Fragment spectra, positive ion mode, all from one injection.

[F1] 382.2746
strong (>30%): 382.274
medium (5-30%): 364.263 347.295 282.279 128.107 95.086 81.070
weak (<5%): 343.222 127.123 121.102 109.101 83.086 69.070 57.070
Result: Precursor ion composition C25H36NO2+; no structure assigned. It comes off at 5.7 min.
Assigned peaks: 382.274: C25H36NO2+ precursor | 364.263: C25H34NO+ (loss of H2O) | 128.107: C7H14NO+ | 121.102: C9H13+ | 109.101: C8H13+ | 95.086: C7H11+ | 83.086: C6H11+ | 81.070: C6H9+ | 69.070: C5H9+ | 57.070: C4H9+

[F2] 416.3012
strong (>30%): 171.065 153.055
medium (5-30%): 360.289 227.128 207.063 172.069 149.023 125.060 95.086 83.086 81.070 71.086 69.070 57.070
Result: Composition C22H42NO6+; not identified further. Likely class: Carboxylic acids and derivatives. It comes off at 5.7 min.
Assigned peaks: 227.128: C12H19O4+ | 171.065: C8H11O4+ | 153.055: C8H9O3+ | 149.023: C8H5O3+ | 125.060: C7H9O2+ | 95.086: C7H11+ | 83.086: C6H11+ | 81.070: C6H9+ | 71.086: C5H11+ | 69.070: C5H9+ | 57.070: C4H9+

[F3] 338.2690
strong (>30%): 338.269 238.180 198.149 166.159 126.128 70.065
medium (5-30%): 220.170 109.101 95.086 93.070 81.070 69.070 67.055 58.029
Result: Composition C20H36NO3+; not identified further. It comes off at 5.7 min.
Assigned peaks: 338.269: C20H36NO3+ precursor | 238.180: C14H24NO2+ | 220.170: C14H22NO+ | 198.149: C11H20NO2+ | 166.159: C11H20N+ | 126.128: C8H16N+ | 109.101: C8H13+ | 95.086: C7H11+ | 93.070: C7H9+ | 81.070: C6H9+ | 70.065: C4H8N+ | 69.070: C5H9+ | 67.055: C5H7+ | 58.029: C2H4NO+

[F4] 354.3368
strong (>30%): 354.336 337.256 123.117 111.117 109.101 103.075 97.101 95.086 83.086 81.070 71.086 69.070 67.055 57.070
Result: Composition C22H44NO2+; not identified further. It comes off at 5.7 min.
Assigned peaks: 354.336: C22H44NO2+ precursor | 123.117: C9H15+ | 111.117: C8H15+ | 109.101: C8H13+ | 103.075: C5H11O2+ | 97.101: C7H13+ | 95.086: C7H11+ | 83.086: C6H11+ | 81.070: C6H9+ | 71.086: C5H11+ | 69.070: C5H9+ | 67.055: C5H7+ | 57.070: C4H9+

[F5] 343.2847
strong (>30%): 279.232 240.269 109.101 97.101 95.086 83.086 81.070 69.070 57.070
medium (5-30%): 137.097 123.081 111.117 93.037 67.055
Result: Ion C20H39O4+, likely [M+H]+ of C20H38O4; structure open. It comes off at 5.6 min.
Assigned peaks: 279.232: C18H31O2+ (loss of C2H8O2) | 137.097: C9H13O+ | 123.081: C8H11O+ | 111.117: C8H15+ | 109.101: C8H13+ | 97.101: C7H13+ | 95.086: C7H11+ | 83.086: C6H11+ | 81.070: C6H9+ | 69.070: C5H9+ | 67.055: C5H7+ | 57.070: C4H9+

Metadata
Sample origin: Mus musculus
Acquired on: Q Exactive
Study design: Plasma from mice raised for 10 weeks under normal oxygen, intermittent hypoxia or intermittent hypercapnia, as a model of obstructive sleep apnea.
Time: 10 weeks
Material: blood plasma
Study: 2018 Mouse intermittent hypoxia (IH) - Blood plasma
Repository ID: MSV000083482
